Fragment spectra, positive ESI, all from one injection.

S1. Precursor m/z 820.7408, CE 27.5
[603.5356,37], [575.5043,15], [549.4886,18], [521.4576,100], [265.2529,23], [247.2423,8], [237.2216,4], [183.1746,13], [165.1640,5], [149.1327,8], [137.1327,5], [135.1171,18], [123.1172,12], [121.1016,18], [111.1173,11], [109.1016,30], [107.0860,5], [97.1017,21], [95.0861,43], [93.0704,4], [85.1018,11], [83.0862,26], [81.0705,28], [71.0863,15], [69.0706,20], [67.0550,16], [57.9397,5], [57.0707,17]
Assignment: Level 3: TG 48:2 | C51H94O6 | [M+NH4]+. Only the total of carbons and double bonds is known. Observed at 19.3 min.
Peak formulas, by exact mass: 603.5356 = C39H71O4+ | 575.5043 = C37H67O4+ | 549.4886 = C35H65O4+ | 521.4576 = C33H61O4+ | 265.2529 = C18H33O+ | 247.2423 = C18H31+ | 237.2216 = C16H29O+ | 183.1746 = C12H23O+ | 165.1640 = C12H21+ | 111.1173 = C8H15+ | 109.1016 = C8H13+ | 107.0860 = C8H11+ | 97.1017 = C7H13+ | 95.0861 = C7H11+ | 93.0704 = C7H9+ | 85.1018 = C6H13+ | 83.0862 = C6H11+ | 81.0705 = C6H9+ | 71.0863 = C5H11+ | 69.0706 = C5H9+ | 67.0550 = C5H7+ | 57.0707 = C4H9+

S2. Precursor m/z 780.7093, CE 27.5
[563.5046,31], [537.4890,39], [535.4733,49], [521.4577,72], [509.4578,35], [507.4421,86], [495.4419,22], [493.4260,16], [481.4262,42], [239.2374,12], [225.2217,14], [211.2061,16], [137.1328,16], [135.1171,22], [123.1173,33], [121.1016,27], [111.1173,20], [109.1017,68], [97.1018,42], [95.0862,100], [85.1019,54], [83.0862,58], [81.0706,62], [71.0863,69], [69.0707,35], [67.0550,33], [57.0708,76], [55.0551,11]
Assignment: [M+NH4]+ of TG 45:1, C48H90O6 (rule-based lipid annotation). Observed at 19.2 min.
Peak formulas, by exact mass: 563.5046 = C36H67O4+ | 537.4890 = C34H65O4+ | 535.4733 = C34H63O4+ | 521.4577 = C33H61O4+ | 509.4578 = C32H61O4+ | 507.4421 = C32H59O4+ | 495.4419 = C31H59O4+ | 493.4260 = C31H57O4+ | 481.4262 = C30H57O4+ | 239.2374 = C16H31O+ | 225.2217 = C15H29O+ | 211.2061 = C14H27O+ | 111.1173 = C8H15+ | 109.1017 = C8H13+ | 97.1018 = C7H13+ | 95.0862 = C7H11+ | 85.1019 = C6H13+ | 83.0862 = C6H11+ | 81.0706 = C6H9+ | 71.0863 = C5H11+ | 69.0707 = C5H9+ | 67.0550 = C5H7+ | 57.0708 = C4H9+ | 55.0551 = C4H7+

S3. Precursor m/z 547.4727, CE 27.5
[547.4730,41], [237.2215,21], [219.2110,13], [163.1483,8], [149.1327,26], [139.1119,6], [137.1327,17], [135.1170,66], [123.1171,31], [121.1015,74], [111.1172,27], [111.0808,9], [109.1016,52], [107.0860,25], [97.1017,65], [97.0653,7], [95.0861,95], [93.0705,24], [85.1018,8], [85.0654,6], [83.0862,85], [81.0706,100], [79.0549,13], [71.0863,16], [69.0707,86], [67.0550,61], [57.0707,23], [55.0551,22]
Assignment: The ion is C35H63O4+. Likely class: Glycerolipids. Observed at 19.3 min.
Peak formulas, by exact mass: 547.4730 = precursor | 237.2215 = C16H29O+ | 219.2110 = C16H27+ | 163.1483 = C12H19+ | 139.1119 = C9H15O+ | 111.1172 = C8H15+ | 111.0808 = C7H11O+ | 109.1016 = C8H13+ | 107.0860 = C8H11+ | 97.1017 = C7H13+ | 97.0653 = C6H9O+ | 95.0861 = C7H11+ | 93.0705 = C7H9+ | 85.1018 = C6H13+ | 85.0654 = C5H9O+ | 83.0862 = C6H11+ | 81.0706 = C6H9+ | 79.0549 = C6H7+ | 71.0863 = C5H11+ | 69.0707 = C5H9+ | 67.0550 = C5H7+ | 57.0707 = C4H9+ | 55.0551 = C4H7+

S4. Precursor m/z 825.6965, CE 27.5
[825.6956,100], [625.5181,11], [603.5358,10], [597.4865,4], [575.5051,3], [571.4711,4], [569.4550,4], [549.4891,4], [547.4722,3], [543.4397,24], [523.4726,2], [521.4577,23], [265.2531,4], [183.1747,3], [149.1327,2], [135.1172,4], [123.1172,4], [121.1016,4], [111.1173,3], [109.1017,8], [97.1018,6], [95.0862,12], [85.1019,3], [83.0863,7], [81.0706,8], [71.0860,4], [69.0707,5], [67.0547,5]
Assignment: C51H94NaO6+; most likely C51H94O6 as [M+Na]+. No structure assigned. Likely class: Glycerolipids. Observed at 19.3 min.
Peak formulas, by exact mass: 825.6956 = precursor | 625.5181 = C39H70NaO4+ | 597.4865 = C37H66NaO4+ | 571.4711 = C35H64NaO4+ | 569.4550 = C35H62NaO4+ | 547.4722 = C33H64NaO4+ | 543.4397 = C33H60NaO4+ | 523.4726 = C31H64NaO4+ | 265.2531 = C18H33O+ | 183.1747 = C12H23O+ | 111.1173 = C8H15+ | 109.1017 = C8H13+ | 97.1018 = C7H13+ | 95.0862 = C7H11+ | 85.1019 = C6H13+ | 83.0863 = C6H11+ | 81.0706 = C6H9+ | 71.0860 = C5H11+ | 69.0707 = C5H9+ | 67.0547 = C5H7+

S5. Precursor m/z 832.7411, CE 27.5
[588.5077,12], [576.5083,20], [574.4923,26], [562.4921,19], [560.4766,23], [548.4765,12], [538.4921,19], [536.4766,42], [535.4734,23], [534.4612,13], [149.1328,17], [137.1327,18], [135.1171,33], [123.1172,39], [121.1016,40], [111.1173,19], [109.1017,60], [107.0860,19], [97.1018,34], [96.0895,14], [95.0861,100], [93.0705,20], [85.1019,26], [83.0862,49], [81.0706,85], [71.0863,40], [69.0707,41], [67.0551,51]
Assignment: triacylglycerol; TG 49:3; C52H94O6; [M+NH4]+. Sum composition; the individual chains are not resolved. Observed at 19.3 min.
Peak formulas, by exact mass: 535.4734 = C34H63O4+ | 111.1173 = C8H15+ | 109.1017 = C8H13+ | 107.0860 = C8H11+ | 97.1018 = C7H13+ | 95.0861 = C7H11+ | 93.0705 = C7H9+ | 85.1019 = C6H13+ | 83.0862 = C6H11+ | 81.0706 = C6H9+ | 71.0863 = C5H11+ | 69.0707 = C5H9+ | 67.0551 = C5H7+

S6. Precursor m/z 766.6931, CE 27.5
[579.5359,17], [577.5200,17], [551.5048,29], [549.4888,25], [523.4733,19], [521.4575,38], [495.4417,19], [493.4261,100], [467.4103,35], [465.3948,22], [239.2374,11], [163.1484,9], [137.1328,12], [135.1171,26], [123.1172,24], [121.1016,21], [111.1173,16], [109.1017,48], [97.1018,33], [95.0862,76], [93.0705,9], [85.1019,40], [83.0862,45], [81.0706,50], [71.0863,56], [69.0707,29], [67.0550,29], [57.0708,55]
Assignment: [M+NH4]+ of TG 44:1, C47H88O6 (rule-based lipid annotation). Sum composition; the individual chains are not resolved. Observed at 19.2 min.
Peak formulas, by exact mass: 579.5359 = C37H71O4+ | 577.5200 = C37H69O4+ | 551.5048 = C35H67O4+ | 549.4888 = C35H65O4+ | 523.4733 = C33H63O4+ | 521.4575 = C33H61O4+ | 495.4417 = C31H59O4+ | 493.4261 = C31H57O4+ | 467.4103 = C29H55O4+ | 465.3948 = C29H53O4+ | 239.2374 = C16H31O+ | 163.1484 = C12H19+ | 111.1173 = C8H15+ | 109.1017 = C8H13+ | 97.1018 = C7H13+ | 95.0862 = C7H11+ | 93.0705 = C7H9+ | 85.1019 = C6H13+ | 83.0862 = C6H11+ | 81.0706 = C6H9+ | 71.0863 = C5H11+ | 69.0707 = C5H9+ | 67.0550 = C5H7+ | 57.0708 = C4H9+

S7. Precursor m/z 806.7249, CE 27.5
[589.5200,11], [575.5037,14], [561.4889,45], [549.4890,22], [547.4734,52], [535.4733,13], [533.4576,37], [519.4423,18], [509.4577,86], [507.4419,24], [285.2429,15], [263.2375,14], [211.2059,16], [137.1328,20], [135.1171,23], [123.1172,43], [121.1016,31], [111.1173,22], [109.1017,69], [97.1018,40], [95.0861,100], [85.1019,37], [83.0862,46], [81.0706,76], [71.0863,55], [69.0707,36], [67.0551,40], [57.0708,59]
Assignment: Level 3: TG 47:2 | C50H92O6 | [M+NH4]+. Only the total of carbons and double bonds is known. Observed at 19.3 min.
Peak formulas, by exact mass: 589.5200 = C38H69O4+ | 561.4889 = C36H65O4+ | 549.4890 = C35H65O4+ | 547.4734 = C35H63O4+ | 535.4733 = C34H63O4+ | 533.4576 = C34H61O4+ | 519.4423 = C33H59O4+ | 509.4577 = C32H61O4+ | 507.4419 = C32H59O4+ | 285.2429 = C17H33O3+ | 263.2375 = C18H31O+ | 211.2059 = C14H27O+ | 111.1173 = C8H15+ | 109.1017 = C8H13+ | 97.1018 = C7H13+ | 95.0861 = C7H11+ | 85.1019 = C6H13+ | 83.0862 = C6H11+ | 81.0706 = C6H9+ | 71.0863 = C5H11+ | 69.0707 = C5H9+ | 67.0551 = C5H7+ | 57.0708 = C4H9+

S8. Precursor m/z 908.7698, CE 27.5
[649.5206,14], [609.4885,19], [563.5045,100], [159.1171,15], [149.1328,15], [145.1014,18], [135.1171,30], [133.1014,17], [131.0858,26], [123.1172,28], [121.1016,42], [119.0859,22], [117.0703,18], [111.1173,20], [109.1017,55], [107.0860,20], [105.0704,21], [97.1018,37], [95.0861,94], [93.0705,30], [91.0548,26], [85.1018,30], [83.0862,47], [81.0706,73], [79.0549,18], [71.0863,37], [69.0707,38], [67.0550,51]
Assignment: [M+NH4]+ of TG 55:7, C58H98O6 (rule-based lipid annotation). Sum composition; the individual chains are not resolved. Observed at 19.3 min.
Peak formulas, by exact mass: 649.5206 = C43H69O4+ | 609.4885 = C40H65O4+ | 563.5045 = C36H67O4+ | 159.1171 = C12H15+ | 145.1014 = C11H13+ | 133.1014 = C10H13+ | 131.0858 = C10H11+ | 119.0859 = C9H11+ | 117.0703 = C9H9+ | 111.1173 = C8H15+ | 109.1017 = C8H13+ | 107.0860 = C8H11+ | 105.0704 = C8H9+ | 97.1018 = C7H13+ | 95.0861 = C7H11+ | 93.0705 = C7H9+ | 91.0548 = C7H7+ | 85.1018 = C6H13+ | 83.0862 = C6H11+ | 81.0706 = C6H9+ | 79.0549 = C6H7+ | 71.0863 = C5H11+ | 69.0707 = C5H9+ | 67.0550 = C5H7+

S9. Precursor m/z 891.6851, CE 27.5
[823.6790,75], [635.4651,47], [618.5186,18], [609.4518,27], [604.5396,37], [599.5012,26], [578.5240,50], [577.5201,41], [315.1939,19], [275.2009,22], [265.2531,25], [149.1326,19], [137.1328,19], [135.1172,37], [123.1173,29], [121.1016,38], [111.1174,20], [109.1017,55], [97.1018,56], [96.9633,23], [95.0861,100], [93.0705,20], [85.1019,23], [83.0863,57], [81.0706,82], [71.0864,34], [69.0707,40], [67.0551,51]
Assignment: Tentative composition C55H96KO6+. Observed at 19.2 min.
Peak formulas, by exact mass: 618.5186 = C41H71KO+• | 609.4518 = C34H66KO6+ | 604.5396 = C41H73K+• | 577.5201 = C37H69O4+ | 315.1939 = C15H32KO4+ | 275.2009 = C18H27O2+ | 265.2531 = C18H33O+ | 111.1174 = C8H15+ | 109.1017 = C8H13+ | 97.1018 = C7H13+ | 95.0861 = C7H11+ | 93.0705 = C7H9+ | 85.1019 = C6H13+ | 83.0863 = C6H11+ | 81.0706 = C6H9+ | 71.0864 = C5H11+ | 69.0707 = C5H9+ | 67.0551 = C5H7+

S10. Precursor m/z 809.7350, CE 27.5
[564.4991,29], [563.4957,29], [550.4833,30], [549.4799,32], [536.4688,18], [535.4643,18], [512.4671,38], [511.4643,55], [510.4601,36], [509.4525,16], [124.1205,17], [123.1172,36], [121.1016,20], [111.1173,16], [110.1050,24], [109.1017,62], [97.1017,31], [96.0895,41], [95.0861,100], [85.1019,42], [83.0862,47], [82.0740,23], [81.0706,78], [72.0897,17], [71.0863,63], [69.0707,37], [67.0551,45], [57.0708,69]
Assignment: The ion is C49H97N2O6+. Another ion of the same compound would help confirm this. Observed at 19.2 min.
Peak formulas, by exact mass: 563.4957 = C35H65NO4+• | 549.4799 = C34H63NO4+• | 536.4688 = C33H62NO4+ | 111.1173 = C8H15+ | 109.1017 = C8H13+ | 97.1017 = C7H13+ | 95.0861 = C7H11+ | 85.1019 = C6H13+ | 83.0862 = C6H11+ | 81.0706 = C6H9+ | 71.0863 = C5H11+ | 69.0707 = C5H9+ | 67.0551 = C5H7+ | 57.0708 = C4H9+

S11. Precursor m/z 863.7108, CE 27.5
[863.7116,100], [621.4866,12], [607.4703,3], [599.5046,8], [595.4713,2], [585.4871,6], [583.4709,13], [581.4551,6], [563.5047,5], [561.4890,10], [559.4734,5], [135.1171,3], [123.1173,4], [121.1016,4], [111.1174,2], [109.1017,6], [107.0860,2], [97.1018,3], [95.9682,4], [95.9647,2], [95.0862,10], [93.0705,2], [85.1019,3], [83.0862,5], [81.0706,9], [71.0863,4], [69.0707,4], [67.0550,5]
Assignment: C54H96NaO6+; most likely C54H96O6 as [M+Na]+. No structure assigned. Observed at 19.3 min.
Peak formulas, by exact mass: 863.7116 = precursor | 621.4866 = C39H66NaO4+ | 595.4713 = C37H64NaO4+ | 585.4871 = C36H66NaO4+ | 583.4709 = C36H64NaO4+ | 581.4551 = C36H62NaO4+ | 111.1174 = C8H15+ | 109.1017 = C8H13+ | 107.0860 = C8H11+ | 97.1018 = C7H13+ | 95.0862 = C7H11+ | 93.0705 = C7H9+ | 85.1019 = C6H13+ | 83.0862 = C6H11+ | 81.0706 = C6H9+ | 71.0863 = C5H11+ | 69.0707 = C5H9+ | 67.0550 = C5H7+

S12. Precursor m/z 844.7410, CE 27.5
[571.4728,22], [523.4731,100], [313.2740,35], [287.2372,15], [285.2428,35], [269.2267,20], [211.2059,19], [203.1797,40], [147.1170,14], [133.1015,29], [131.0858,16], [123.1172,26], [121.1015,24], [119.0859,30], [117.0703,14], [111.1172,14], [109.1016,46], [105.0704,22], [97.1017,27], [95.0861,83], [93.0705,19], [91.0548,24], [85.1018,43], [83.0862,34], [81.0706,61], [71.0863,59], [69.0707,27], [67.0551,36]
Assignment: Lipid: TG 50:4 (C53H94O6, [M+NH4]+). Observed at 19.3 min.
Peak formulas, by exact mass: 571.4728 = C37H63O4+ | 523.4731 = C33H63O4+ | 285.2428 = C17H33O3+ | 269.2267 = C20H29+ | 211.2059 = C14H27O+ | 203.1797 = C15H23+ | 147.1170 = C11H15+ | 133.1015 = C10H13+ | 131.0858 = C10H11+ | 119.0859 = C9H11+ | 117.0703 = C9H9+ | 111.1172 = C8H15+ | 109.1016 = C8H13+ | 105.0704 = C8H9+ | 97.1017 = C7H13+ | 95.0861 = C7H11+ | 93.0705 = C7H9+ | 91.0548 = C7H7+ | 85.1018 = C6H13+ | 83.0862 = C6H11+ | 81.0706 = C6H9+ | 71.0863 = C5H11+ | 69.0707 = C5H9+ | 67.0551 = C5H7+

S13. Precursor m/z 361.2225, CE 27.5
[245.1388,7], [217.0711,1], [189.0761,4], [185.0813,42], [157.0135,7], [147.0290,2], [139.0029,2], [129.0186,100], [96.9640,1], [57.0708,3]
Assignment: Putatively Tributyl citrate (C18H32O7, [M+H]+): CCCCOC(=O)CC(O)(CC(=O)OCCCC)C(=O)OCCCC Stereochemistry is not determined. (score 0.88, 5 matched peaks). Observed at 19.3 min.
Peak formulas, by exact mass: 185.0813 = C9H13O4+ | 157.0135 = C6H5O5+ | 129.0186 = C5H5O4+ | 57.0708 = C4H9+ (*CCCC)

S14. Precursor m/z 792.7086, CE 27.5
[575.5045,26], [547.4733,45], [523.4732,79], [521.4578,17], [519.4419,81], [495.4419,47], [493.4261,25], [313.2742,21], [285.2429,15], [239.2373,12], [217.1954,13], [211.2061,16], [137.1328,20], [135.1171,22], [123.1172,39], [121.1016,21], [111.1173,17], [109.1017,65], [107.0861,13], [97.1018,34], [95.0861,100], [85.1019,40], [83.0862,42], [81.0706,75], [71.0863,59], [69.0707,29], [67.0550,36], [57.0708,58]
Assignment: Lipid: TG 46:2 (C49H90O6, [M+NH4]+). Only the total of carbons and double bonds is known. Observed at 19.2 min.
Peak formulas, by exact mass: 575.5045 = C37H67O4+ | 547.4733 = C35H63O4+ | 523.4732 = C33H63O4+ | 521.4578 = C33H61O4+ | 519.4419 = C33H59O4+ | 495.4419 = C31H59O4+ | 493.4261 = C31H57O4+ | 313.2742 = C19H37O3+ | 285.2429 = C17H33O3+ | 239.2373 = C16H31O+ | 217.1954 = C16H25+ | 211.2061 = C14H27O+ | 111.1173 = C8H15+ | 109.1017 = C8H13+ | 107.0861 = C8H11+ | 97.1018 = C7H13+ | 95.0861 = C7H11+ | 85.1019 = C6H13+ | 83.0862 = C6H11+ | 81.0706 = C6H9+ | 71.0863 = C5H11+ | 69.0707 = C5H9+ | 67.0550 = C5H7+ | 57.0708 = C4H9+

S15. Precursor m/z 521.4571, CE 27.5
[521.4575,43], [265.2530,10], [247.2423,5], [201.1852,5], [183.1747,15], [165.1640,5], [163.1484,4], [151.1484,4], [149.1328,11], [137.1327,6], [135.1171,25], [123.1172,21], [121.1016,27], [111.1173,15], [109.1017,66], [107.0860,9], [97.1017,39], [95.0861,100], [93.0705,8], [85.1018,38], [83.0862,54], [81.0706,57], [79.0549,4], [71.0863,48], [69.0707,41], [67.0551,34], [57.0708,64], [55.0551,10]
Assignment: C33H61O4+; most likely C33H62O5 as [M+H-H2O]+. No structure assigned. Likely class: Glycerolipids. Observed at 19.3 min.
Peak formulas, by exact mass: 521.4575 = precursor | 265.2530 = C18H33O+ | 247.2423 = C18H31+ | 201.1852 = C12H25O2+ | 183.1747 = C12H23O+ | 165.1640 = C12H21+ | 111.1173 = C8H15+ | 109.1017 = C8H13+ | 107.0860 = C8H11+ | 97.1017 = C7H13+ | 95.0861 = C7H11+ | 93.0705 = C7H9+ | 85.1018 = C6H13+ | 83.0862 = C6H11+ | 81.0706 = C6H9+ | 79.0549 = C6H7+ | 71.0863 = C5H11+ | 69.0707 = C5H9+ | 67.0551 = C5H7+ | 57.0708 = C4H9+ | 55.0551 = C4H7+

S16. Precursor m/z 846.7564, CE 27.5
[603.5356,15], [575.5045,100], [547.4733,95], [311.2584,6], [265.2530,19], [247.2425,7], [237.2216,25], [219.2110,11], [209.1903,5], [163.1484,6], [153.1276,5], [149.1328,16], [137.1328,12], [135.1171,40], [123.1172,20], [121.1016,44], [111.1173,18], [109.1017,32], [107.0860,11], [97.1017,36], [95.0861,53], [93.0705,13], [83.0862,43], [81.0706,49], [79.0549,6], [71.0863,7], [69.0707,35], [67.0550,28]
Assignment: [M+NH4]+ of TG 50:3, C53H96O6 (rule-based lipid annotation). Observed at 19.3 min.
Peak formulas, by exact mass: 603.5356 = C39H71O4+ | 575.5045 = C37H67O4+ | 547.4733 = C35H63O4+ | 265.2530 = C18H33O+ | 247.2425 = C18H31+ | 237.2216 = C16H29O+ | 219.2110 = C16H27+ | 209.1903 = C14H25O+ | 163.1484 = C12H19+ | 153.1276 = C10H17O+ | 111.1173 = C8H15+ | 109.1017 = C8H13+ | 107.0860 = C8H11+ | 97.1017 = C7H13+ | 95.0861 = C7H11+ | 93.0705 = C7H9+ | 83.0862 = C6H11+ | 81.0706 = C6H9+ | 79.0549 = C6H7+ | 71.0863 = C5H11+ | 69.0707 = C5H9+ | 67.0550 = C5H7+

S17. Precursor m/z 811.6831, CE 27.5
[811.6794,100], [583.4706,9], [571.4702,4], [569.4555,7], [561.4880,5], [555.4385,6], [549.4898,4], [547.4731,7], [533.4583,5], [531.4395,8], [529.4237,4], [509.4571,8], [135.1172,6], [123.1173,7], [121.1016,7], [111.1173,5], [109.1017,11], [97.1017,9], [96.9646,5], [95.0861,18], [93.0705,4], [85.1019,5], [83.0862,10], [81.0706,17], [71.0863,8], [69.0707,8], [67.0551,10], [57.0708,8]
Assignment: Tentative composition C50H92NaO6+. Observed at 19.3 min.
Peak formulas, by exact mass: 811.6794 = precursor | 583.4706 = C36H64NaO4+ | 569.4555 = C35H62NaO4+ | 561.4880 = C34H66NaO4+ | 531.4395 = C32H60NaO4+ | 529.4237 = C32H58NaO4+ | 111.1173 = C8H15+ | 109.1017 = C8H13+ | 97.1017 = C7H13+ | 95.0861 = C7H11+ | 93.0705 = C7H9+ | 85.1019 = C6H13+ | 83.0862 = C6H11+ | 81.0706 = C6H9+ | 71.0863 = C5H11+ | 69.0707 = C5H9+ | 67.0551 = C5H7+ | 57.0708 = C4H9+

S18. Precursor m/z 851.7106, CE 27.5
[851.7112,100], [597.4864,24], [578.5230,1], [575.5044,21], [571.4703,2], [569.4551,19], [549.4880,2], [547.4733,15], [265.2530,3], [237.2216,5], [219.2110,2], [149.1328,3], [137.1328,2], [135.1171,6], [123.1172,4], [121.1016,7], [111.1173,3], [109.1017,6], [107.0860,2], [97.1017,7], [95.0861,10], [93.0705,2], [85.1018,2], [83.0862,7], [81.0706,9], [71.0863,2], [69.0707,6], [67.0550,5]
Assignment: C53H96NaO6+; most likely C53H96O6 as [M+Na]+. No structure assigned. Likely class: Glycerolipids. Observed at 19.2 min.
Peak formulas, by exact mass: 851.7112 = precursor | 597.4864 = C37H66NaO4+ | 569.4551 = C35H62NaO4+ | 549.4880 = C33H66NaO4+ | 265.2530 = C18H33O+ | 237.2216 = C16H29O+ | 219.2110 = C16H27+ | 111.1173 = C8H15+ | 109.1017 = C8H13+ | 107.0860 = C8H11+ | 97.1017 = C7H13+ | 95.0861 = C7H11+ | 93.0705 = C7H9+ | 85.1018 = C6H13+ | 83.0862 = C6H11+ | 81.0706 = C6H9+ | 71.0863 = C5H11+ | 69.0707 = C5H9+ | 67.0550 = C5H7+

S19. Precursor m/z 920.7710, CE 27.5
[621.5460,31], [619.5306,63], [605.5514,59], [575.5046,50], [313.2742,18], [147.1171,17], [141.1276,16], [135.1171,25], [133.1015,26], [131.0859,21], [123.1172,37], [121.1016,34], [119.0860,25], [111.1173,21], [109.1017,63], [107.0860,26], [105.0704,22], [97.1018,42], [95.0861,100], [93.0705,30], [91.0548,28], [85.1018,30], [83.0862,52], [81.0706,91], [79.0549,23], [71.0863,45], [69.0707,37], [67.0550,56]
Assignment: [M+NH4]+ of TG 56:8, C59H98O6 (rule-based lipid annotation). Only the total of carbons and double bonds is known. Observed at 19.2 min.
Peak formulas, by exact mass: 619.5306 = C39H71O5+ | 605.5514 = C39H73O4+ | 575.5046 = C37H67O4+ | 313.2742 = C19H37O3+ | 147.1171 = C11H15+ | 141.1276 = C9H17O+ | 133.1015 = C10H13+ | 131.0859 = C10H11+ | 119.0860 = C9H11+ | 111.1173 = C8H15+ | 109.1017 = C8H13+ | 107.0860 = C8H11+ | 105.0704 = C8H9+ | 97.1018 = C7H13+ | 95.0861 = C7H11+ | 93.0705 = C7H9+ | 91.0548 = C7H7+ | 85.1018 = C6H13+ | 83.0862 = C6H11+ | 81.0706 = C6H9+ | 79.0549 = C6H7+ | 71.0863 = C5H11+ | 69.0707 = C5H9+ | 67.0550 = C5H7+

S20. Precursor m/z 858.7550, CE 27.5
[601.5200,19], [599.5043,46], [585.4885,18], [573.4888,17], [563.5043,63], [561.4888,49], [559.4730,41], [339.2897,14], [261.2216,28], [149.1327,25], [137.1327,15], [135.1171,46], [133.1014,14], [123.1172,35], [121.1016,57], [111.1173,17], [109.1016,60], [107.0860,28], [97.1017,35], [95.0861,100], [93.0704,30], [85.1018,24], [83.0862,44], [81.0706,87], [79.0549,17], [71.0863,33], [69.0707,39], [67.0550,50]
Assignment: Lipid: TG 51:4 (C54H96O6, [M+NH4]+). Sum composition; the individual chains are not resolved. Observed at 19.3 min.
Peak formulas, by exact mass: 601.5200 = C39H69O4+ | 599.5043 = C39H67O4+ | 585.4885 = C38H65O4+ | 573.4888 = C37H65O4+ | 563.5043 = C36H67O4+ | 561.4888 = C36H65O4+ | 559.4730 = C36H63O4+ | 261.2216 = C18H29O+ | 133.1014 = C10H13+ | 111.1173 = C8H15+ | 109.1016 = C8H13+ | 107.0860 = C8H11+ | 97.1017 = C7H13+ | 95.0861 = C7H11+ | 93.0704 = C7H9+ | 85.1018 = C6H13+ | 83.0862 = C6H11+ | 81.0706 = C6H9+ | 79.0549 = C6H7+ | 71.0863 = C5H11+ | 69.0707 = C5H9+ | 67.0550 = C5H7+

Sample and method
Source: Homo sapiens
Instrument: Thermo Q Exactive Orbitrap
Preparation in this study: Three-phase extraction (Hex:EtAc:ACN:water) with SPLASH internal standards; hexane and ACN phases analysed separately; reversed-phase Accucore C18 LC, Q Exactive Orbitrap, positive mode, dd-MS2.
Material: adipose tissue
Extract: hexane phase (neutral lipids)
Clinical group: healthy
Run details: sample source: Abdominal WAT; chromatography: Reversed phase; Thermo Accucore C18 (150 x 2.1mm,2.6um)
Title: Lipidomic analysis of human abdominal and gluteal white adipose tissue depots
